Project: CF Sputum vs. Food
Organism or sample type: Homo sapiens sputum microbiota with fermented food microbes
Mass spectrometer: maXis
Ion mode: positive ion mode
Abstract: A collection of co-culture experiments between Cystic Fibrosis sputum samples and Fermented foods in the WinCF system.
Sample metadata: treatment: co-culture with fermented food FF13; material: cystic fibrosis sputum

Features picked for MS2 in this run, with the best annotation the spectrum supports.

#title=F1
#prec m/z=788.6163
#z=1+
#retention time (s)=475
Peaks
81.0697; 2.3
93.0654; 2.4
110.1086; 2.5
111.1192; 2.4
184.0738; 100.0
185.0768; 8.9
186.0743; 5.9
265.2546; 4.1
339.2875; 3.8
341.3066; 2.3
352.2842; 3.3
605.5510; 36.5 "C39H73O4+"
606.5520; 10.8
606.6132; 2.3
607.5627; 3.2
688.6215; 3.5
786.5994; 2.4
788.6129; 7.8 "precursor"
ID: [M+H]+ of PC 36:1, C44H86NO8P (rule-based lipid annotation). Only the total of carbons and double bonds is known.

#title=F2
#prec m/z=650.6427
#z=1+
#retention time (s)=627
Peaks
135.1152; 4.8
247.2424; 3.6
252.2675; 10.1
253.2745; 5.1
264.2674; 100.0
265.2701; 14.2
266.2760; 4.8
282.2792; 20.3 "C18H36NO+"
283.2869; 4.5
368.3906; 6.2 "C24H50NO+"
616.6054; 6.4 "C41H78NO2+"
616.6430; 4.5
618.6074; 4.0
632.6313; 7.9
634.6089; 4.1
647.4553; 11.0
647.6342; 4.1
648.4644; 10.3
ID: Level 3: Cer 18:1;O2/24:0 | C42H83NO3 | [M+H]+.

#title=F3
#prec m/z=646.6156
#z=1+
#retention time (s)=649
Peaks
124.0830; 7.3
147.1234; 6.8
252.2686; 16.1 "C17H34N+"
262.2534; 13.8 "C18H32N+"
264.2688; 100.0
265.2715; 8.0
282.2788; 31.0 "C18H36NO+"
347.1704; 7.3
363.0242; 6.3
441.3047; 6.4
628.6017; 9.1 "C42H78NO2+"
629.6108; 6.3
630.6086; 8.0
631.6341; 7.7
632.6248; 9.1
643.5716; 6.9
644.6044; 8.3
646.6241; 22.3
ID: ceramide; Cer 18:1;O2/24:2; C42H79NO3; [M+H]+. Double-bond positions are not determined.

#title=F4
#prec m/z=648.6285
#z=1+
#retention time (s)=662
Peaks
96.0790; 3.5
176.1207; 3.4
252.2679; 12.3 "C17H34N+"
261.2496; 3.9
262.2505; 7.2
263.8682; 3.8
264.2677; 100.0
265.2722; 14.8
282.2774; 21.6
283.2860; 5.4
432.3661; 3.1
536.5788; 3.5
612.6172; 6.0
616.6049; 5.0 "C41H78NO2+"
630.6283; 3.3
645.5038; 3.5
645.6122; 3.4
646.6279; 13.2
ID: ceramide; Cer 18:1;O2/24:1; C42H81NO3; [M+H]+. Double-bond positions are not determined.

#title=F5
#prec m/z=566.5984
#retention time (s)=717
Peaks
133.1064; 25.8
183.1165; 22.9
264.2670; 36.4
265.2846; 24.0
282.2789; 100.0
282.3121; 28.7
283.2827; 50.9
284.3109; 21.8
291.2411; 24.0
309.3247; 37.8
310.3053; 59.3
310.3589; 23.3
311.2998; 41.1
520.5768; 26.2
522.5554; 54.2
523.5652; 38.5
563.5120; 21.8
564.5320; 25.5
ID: Unknown.

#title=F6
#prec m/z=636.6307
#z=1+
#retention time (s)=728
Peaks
69.0778; 10.4
109.0371; 12.9
111.0954; 15.2
214.1189; 10.4
221.2250; 12.5
250.2529; 26.8 "C17H32N+"
252.2671; 16.4
264.2693; 100.0
265.2726; 25.7
266.2686; 18.2
269.3081; 11.6
282.2778; 31.2
301.1380; 12.5
311.2948; 10.4 "C20H39O2+"
481.0189; 11.6
508.5427; 28.4
633.6095; 13.7
634.6052; 14.1
ID: [M+H]+ of Cer 18:1;O2/23:0, C41H81NO3 (rule-based lipid annotation). Double-bond positions are not determined.

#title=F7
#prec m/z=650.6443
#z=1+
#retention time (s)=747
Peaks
252.2685; 30.0 "C17H34N+"
262.2584; 8.7
264.2242; 3.9
264.2683; 100.0
265.2721; 26.4
266.2770; 4.1
268.3014; 3.4
282.2790; 22.7 "C18H36NO+"
283.2834; 10.2
327.2094; 3.2
632.6378; 7.6 "C42H82NO2+"
633.6422; 3.9
646.6294; 4.1
647.4465; 4.5
647.6332; 5.0
648.6126; 3.4
648.6339; 3.4
648.7323; 4.0
ID: Head-group and chain ions give ceramide: Cer 18:1;O2/24:0, C42H83NO3, [M+H]+. Double-bond positions are not determined.

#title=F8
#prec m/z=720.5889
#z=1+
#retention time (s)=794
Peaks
89.0594; 7.4
95.0493; 8.4 "C6H7O+"
124.0844; 6.9
124.9939; 11.5
184.0739; 100.0
185.0755; 9.7
225.1323; 10.6
248.1992; 7.3
255.2256; 7.9
264.2660; 7.0
366.1409; 7.2
473.3638; 7.3
494.5668; 10.1 "C34H72N+"
577.5114; 9.8
578.5270; 9.7 "C33H73NO4P+"
579.5389; 6.6
606.5488; 6.9 "C38H72NO4+"
718.4897; 7.2
ID: Lipid: PC O-32:0 (C40H82NO7P, [M+H]+).

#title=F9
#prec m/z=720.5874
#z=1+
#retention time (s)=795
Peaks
95.0839; 6.0
126.0559; 7.9 "C6H8NO2+"
134.0896; 7.9
165.1181; 6.2
177.1086; 6.8
179.0105; 7.0 "C5H8O5P+"
184.0739; 100.0
224.0155; 6.1
224.0988; 7.9
310.3270; 9.1
335.1121; 7.6
337.3720; 6.9
432.8454; 6.1
460.9548; 7.1
494.5645; 15.4 "C34H72N+"
577.5254; 8.2
579.5366; 13.4 "C37H71O4+"
718.5745; 6.8
ID: Level 3: PC O-32:0 | C40H82NO7P | [M+H]+. Only the total of carbons and double bonds is known.
